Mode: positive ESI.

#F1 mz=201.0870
84.0437 ... 100 "C4H6NO+"; 90.0545 ... 44 "C3H8NO2+"; 70.0651 ... 30 "C4H8N+"; 56.0491 ... 18 "C3H6N+"; 84.0808 ... 17 "C5H10N+";
143.0454 ... 14 "C5H7N2O3+ (C3H6O lost)"; 185.0547 ... 14 "C7H9N2O4+ (CH4 lost)"; 72.0805 ... 11 "C4H10N+"; 110.0592 ... 11 "C6H8NO+ (C2H5NO3 lost)"; 115.0499 ... 11 "C4H7N2O2+ (C4H6O2 lost)";
130.0509 ... 11; 118.0859 ... 10 "C5H12NO2+ (C3HNO2 lost)"; 85.0381 ... 9; 87.0551 ... 9 "C3H7N2O+"; 155.0810 ... 9 "C7H11N2O2+ (CH2O2 lost)";
109.0762 ... 8 "C6H9N2+ (C2H4O4 lost)"; 167.0933 ... 7; 58.0642 ... 7 "C3H8N+"; 67.0410 ... 7; 98.9844 ... 7;
112.0501 ... 7; 185.0950 ... 7; 85.0485 ... 6; 112.0873 ... 6; 157.0804 ... 6;
103.0569 ... 6; 143.0804 ... 6; 98.0641 ... 6
Identity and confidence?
Composition C8H13N2O4+; not identified further. RT = 1.3 min.
Structure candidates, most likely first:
- r-glutamyl alanine, CC(NC(=O)C(N)CCC(=O)O)C(=O)O as [M+H-H2O]+ 0.07
- 2-[[(2S)-5-oxopyrrolidine-2-carbonyl]amino]propanoic acid, CC(NC(=O)C1CCC(=O)N1)C(=O)O as [M+H]+ 0.03
- something else 0.90

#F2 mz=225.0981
110.0718 ... 100 "C5H8N3+"; 82.0519 ... 59; 225.0974 ... 59 "C9H13N4O3+ (precursor)"; 179.0923 ... 57 "C8H11N4O+ (CH2O2 lost)"; 195.0886 ... 41 "C8H11N4O2+ (CH2O lost)";
122.0705 ... 33 "C6H8N3+"; 197.1040 ... 33 "C8H13N4O2+ (CO lost)"; 81.0438 ... 27 "C4H5N2+"; 83.0607 ... 26 "C4H7N2+"; 167.0911 ... 25;
93.0445 ... 24 "C5H5N2+"; 84.0796 ... 23; 66.0326 ... 19; 208.0699 ... 16; 152.0847 ... 14;
134.0715 ... 14 "C7H8N3+ (C2H5NO3 lost)"; 130.0860 ... 12 "C6H12NO2+ (C3HN3O lost)"; 129.1016 ... 12 "C6H13N2O+ (C3N2O2 lost)"; 68.0493 ... 11 "C4H6N+"; 111.0559 ... 11 "C5H7N2O+";
207.0881 ... 11 "C9H11N4O2+ (H2O lost)"; 55.0422 ... 9; 109.0657 ... 9 "C7H9O+"; 84.0625 ... 8; 209.1291 ... 8;
121.0381 ... 7; 62.9828 ... 6; 151.0950 ... 5
Which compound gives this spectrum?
Likely formula C9H12N4O3 ([M+H]+, ion C9H13N4O3+). Class: Carboxylic acids and derivatives. RT = 1.2 min

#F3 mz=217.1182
70.0647 ... 100 "C4H8N+"; 126.0541 ... 17 "C6H8NO2+ (C3H9NO2 lost)"; 84.0436 ... 16 "C4H6NO+"; 171.0765 ... 16 "C7H11N2O3+ (C2H6O lost)"; 60.0442 ... 12 "C2H6NO+";
199.0715 ... 11; 175.1199 ... 9; 154.0506 ... 7 "C7H8NO3+ (C2H9NO lost)"; 84.0793 ... 6; 71.0685 ... 5;
85.0391 ... 4 "C3H5N2O+"; 56.0491 ... 4; 116.0714 ... 3; 129.1020 ... 3; 181.0612 ... 3;
158.0935 ... 3; 200.0717 ... 2; 217.1189 ... 2 "C9H17N2O4+ (precursor)"; 98.0230 ... 2; 98.0596 ... 2;
201.0983 ... 2
What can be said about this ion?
Likely formula C9H16N2O4 ([M+H]+, ion C9H17N2O4+). Class: Carboxylic acids and derivatives. RT = 1.3 min

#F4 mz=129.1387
112.1122 ... 100 "C7H14N+ (NH3 lost)"; 84.0805 ... 96 "C5H10N+ (C2H7N lost)"; 72.0802 ... 45 "C4H10N+ (C3H7N lost)"; 129.1392 ... 29 "C7H17N2+ (precursor)"; 58.0648 ... 18 "C3H8N+ (C4H9N lost)";
88.9814 ... 9; 113.1166 ... 6; 55.9337 ... 5; 81.9778 ... 4; 55.0522 ... 4;
56.9672 ... 3; 85.9845 ... 3; 56.0483 ... 3; 70.0633 ... 3; 58.0275 ... 3;
106.9910 ... 3; 86.0178 ... 3; 69.9844 ... 2
What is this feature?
Composition C7H17N2+; not identified further. Class: Organonitrogen compounds. RT = 1.0 min.
Structure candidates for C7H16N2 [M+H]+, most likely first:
- 3-pyrrolidin-1-ylpropan-1-amine, NCCCN1CCCC1 0.38
- something else 0.62

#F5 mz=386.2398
187.1077 ... 100 "C8H15N2O3+"; 129.1024 ... 43 "C6H13N2O+"; 70.0647 ... 37 "C4H8N+"; 84.0806 ... 31 "C5H10N+"; 188.1109 ... 7;
200.1397 ... 4; 130.1056 ... 3; 71.0688 ... 2
Identity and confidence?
Likely formula C17H31N5O5 ([M+H]+, ion C17H32N5O5+). Class: Polypeptides. RT = 1.4 min.
Structure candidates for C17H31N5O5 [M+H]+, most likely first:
- CC(NC(=O)C1CCCN1C(=O)C(C)NC(=O)C(N)CCCCN)C(=O)O (in silico) 0.14
- CC(N)C(=O)NC(CCCCN)C(=O)N1CCCC1C(=O)NC(C)C(=O)O (in silico) 0.03
- something else 0.83

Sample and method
Organism or sample type: Pseudomonas aeruginosa
Acquired on: timsTOF Pro
Study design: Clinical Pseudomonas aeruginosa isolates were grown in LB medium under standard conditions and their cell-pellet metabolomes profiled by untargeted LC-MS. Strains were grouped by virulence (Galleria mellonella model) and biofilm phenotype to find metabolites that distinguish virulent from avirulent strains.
Run details: material: bacterial cell pellet; method: reversed-phase C18 LC-MS, ESI positive, timsTOF Pro; time: grown to OD600 about 2; medium: LB medium; extract: methanol; strain: isolate MHH16798
Data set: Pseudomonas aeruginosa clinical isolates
Tags: Pseudomonas aeruginosa
Accession: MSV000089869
